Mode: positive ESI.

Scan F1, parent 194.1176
89.060 23; 91.058 8
95.049 21 <C6H7O+ (loss of C5H9NO)>; 113.964 7
123.080 3 <C8H11O+ (loss of C3H5NO)>; 131.974 5
133.086 7; 135.044 43 <C8H7O2+ (loss of C3H9N)>
136.048 4; 137.060 3 <C8H9O2+ (loss of C3H7N)>
149.060 9 <C9H9O2+ (loss of C2H7N)>; 167.070 32
173.136 5; 194.117 100 <C11H16NO2+ (precursor)>
Annotation: The ion is C11H16NO2+. Eluted at 5.8 min.

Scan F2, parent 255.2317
81.070 59 <C6H9+ (loss of C10H22O2)>; 83.086 47 <C6H11+ (loss of C10H20O2)>
89.060 100; 93.071 26 <C7H9+ (loss of C9H22O2)>
95.086 64 <C7H11+ (loss of C9H20O2)>; 97.101 39 <C7H13+ (loss of C9H18O2)>
109.101 52 <C8H13+ (loss of C8H18O2)>; 121.101 36 <C9H13+ (loss of C7H18O2)>
123.117 37 <C9H15+ (loss of C7H16O2)>; 133.086 69
149.135 29; 195.141 27
200.099 59; 239.149 88
Annotation: The ion is C16H31O2+. Eluted at 5.9 min.

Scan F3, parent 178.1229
88.022 4; 91.054 10 <C7H7+ (loss of C4H9NO)>
95.086 2 <C7H11+ (loss of C4H5NO)>; 97.991 5
109.102 1; 116.002 6
119.049 42 <C8H7O+ (loss of C3H9N)>; 120.053 4
121.066 2 <C8H9O+ (loss of C3H7N)>; 155.976 1
161.061 1; 161.097 1
161.135 1; 178.123 100 <C11H16NO+ (precursor)>
Annotation: The ion is C11H16NO+. Eluted at 5.7 min.

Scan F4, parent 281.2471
81.070 92 <C6H9+>; 83.086 57 <C6H11+ (loss of C12H22O2)>
93.070 32 <C7H9+ (loss of C11H24O2)>; 95.086 100 <C7H11+ (loss of C11H22O2)>
97.102 46 <C7H13+ (loss of C11H20O2)>; 99.045 33 <C5H7O2+ (loss of C13H26)>
107.086 73 <C8H11+ (loss of C10H22O2)>; 109.101 73 <C8H13+ (loss of C10H20O2)>
121.101 42 <C9H13+ (loss of C9H20O2)>; 123.117 29 <C9H15+ (loss of C9H18O2)>
133.103 27 <C10H13+ (loss of C8H20O2)>; 135.080 77 <C9H11O+ (loss of C9H22O)>
135.119 35 <C10H15+ (loss of C8H18O2)>; 149.133 31 <C11H17+ (loss of C7H16O2)>
Annotation: The ion is C18H33O2+. Eluted at 5.6 min.

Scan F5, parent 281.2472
81.070 85 <C6H9+>; 83.086 41 <C6H11+ (loss of C12H22O2)>
85.101 31 <C6H13+ (loss of C12H20O2)>; 93.070 26 <C7H9+ (loss of C11H24O2)>
95.086 100 <C7H11+ (loss of C11H22O2)>; 97.101 29 <C7H13+ (loss of C11H20O2)>
99.044 46 <C5H7O2+ (loss of C13H26)>; 107.086 50 <C8H11+ (loss of C10H22O2)>
109.101 77 <C8H13+ (loss of C10H20O2)>; 121.101 40 <C9H13+ (loss of C9H20O2)>
123.117 50 <C9H15+ (loss of C9H18O2)>; 135.117 35 <C10H15+ (loss of C8H18O2)>
149.135 32; 196.061 29
Annotation: The ion is C18H33O2+. Eluted at 5.8 min.

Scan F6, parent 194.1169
89.060 28; 95.049 5 <C6H7O+ (loss of C5H9NO)>
107.049 4 <C7H7O+ (loss of C4H9NO)>; 109.960 3
113.964 9; 131.974 6
133.086 7; 135.044 45 <C8H7O2+ (loss of C3H9N)>
136.049 6; 138.068 3
149.062 3; 149.963 3
167.070 8; 194.117 100 <C11H16NO2+ (precursor)>
Annotation: The ion is C11H16NO2+. Eluted at 5.4 min.

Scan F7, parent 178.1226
88.022 5; 91.054 12 <C7H7+ (loss of C4H9NO)>
95.086 2 <C7H11+ (loss of C4H5NO)>; 97.991 5
109.102 1; 116.002 6
119.049 40 <C8H7O+ (loss of C3H9N)>; 120.053 5
121.066 2 <C8H9O+ (loss of C3H7N)>; 121.077 1
133.102 1; 161.061 1
161.134 1; 178.123 100 <C11H16NO+ (precursor)>
Annotation: The ion is C11H16NO+. Eluted at 5.6 min.

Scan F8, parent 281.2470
81.070 59 <C6H9+>; 83.086 31 <C6H11+ (loss of C12H22O2)>
89.061 21; 93.070 28 <C7H9+ (loss of C11H24O2)>
95.086 100 <C7H11+ (loss of C11H22O2)>; 97.101 24 <C7H13+ (loss of C11H20O2)>
99.044 42 <C5H7O2+ (loss of C13H26)>; 107.086 26 <C8H11+ (loss of C10H22O2)>
109.101 52 <C8H13+ (loss of C10H20O2)>; 121.101 35 <C9H13+ (loss of C9H20O2)>
123.117 31 <C9H15+ (loss of C9H18O2)>; 135.117 25 <C10H15+ (loss of C8H18O2)>
149.135 22; 281.247 33 <C18H33O2+ (precursor)>
Annotation: The ion is C18H33O2+. Class: Fatty Acyls. Eluted at 5.9 min.

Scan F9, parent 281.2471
81.070 69 <C6H9+>; 83.086 46 <C6H11+ (loss of C12H22O2)>
93.070 25 <C7H9+ (loss of C11H24O2)>; 95.086 100 <C7H11+ (loss of C11H22O2)>
97.101 35 <C7H13+ (loss of C11H20O2)>; 99.044 25 <C5H7O2+ (loss of C13H26)>
107.086 42 <C8H11+ (loss of C10H22O2)>; 109.101 56 <C8H13+ (loss of C10H20O2)>
121.101 32 <C9H13+ (loss of C9H20O2)>; 123.117 26 <C9H15+ (loss of C9H18O2)>
135.080 38 <C9H11O+ (loss of C9H22O)>; 135.118 18 <C10H15+ (loss of C8H18O2)>
147.119 18 <C11H15+ (loss of C7H18O2)>; 263.241 18
Annotation: The ion is C18H33O2+. Eluted at 5.7 min.

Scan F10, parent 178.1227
88.022 4; 89.060 1
91.054 11 <C7H7+ (loss of C4H9NO)>; 92.058 1
95.087 1; 97.991 5
105.071 1; 109.102 1
116.002 6; 119.049 42 <C8H7O+ (loss of C3H9N)>
120.053 4; 121.066 1
161.062 1; 178.123 100 <C11H16NO+ (precursor)>
Annotation: The ion is C11H16NO+. Eluted at 5.9 min.

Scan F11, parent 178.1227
81.070 1; 88.022 4
91.054 12 <C7H7+ (loss of C4H9NO)>; 93.071 1
95.086 1; 97.991 6
109.103 2 <C8H13+ (loss of C3H3NO)>; 116.002 6
119.049 43 <C8H7O+ (loss of C3H9N)>; 120.054 3
121.066 1; 149.025 1
161.061 1; 178.123 100 <C11H16NO+ (precursor)>
Annotation: The ion is C11H16NO+. Eluted at 5.8 min.

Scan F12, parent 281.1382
81.034 4 <C5H5O+>; 83.049 11 <C5H7O+ (loss of C10H14O4)>
85.028 11 <C4H5O2+ (loss of C11H16O3)>; 91.039 7 <C3H7O3+ (loss of C12H14O2)>
91.054 3; 99.044 4
107.086 50 <C8H11+ (loss of C7H10O5)>; 108.089 6
111.044 9 <C6H7O2+ (loss of C9H14O3)>; 119.086 8 <C9H11+ (loss of C6H10O5)>
129.055 10 <C6H9O3+ (loss of C9H12O2)>; 135.080 100 <C9H11O+ (loss of C6H10O4)>
136.084 12; 147.065 8 <C6H11O4+ (loss of C9H10O)>
Annotation: The ion is C15H21O5+. Eluted at 5.4 min.
Possible structures for C15H22O6 [M+H-H2O]+ (probability): Cc1ccc(C2OC(CO)C(O)C(C(O)CO)O2)cc1C 0.09 | Cc1ccc(C2OCC(O)C(C(O)C(O)CO)O2)c(C)c1 0.05 | something else 0.86

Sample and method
Mass spectrometer: Q Exactive
This injection: run type: blank
Dataset: hair follicles propimycin detection
Keywords: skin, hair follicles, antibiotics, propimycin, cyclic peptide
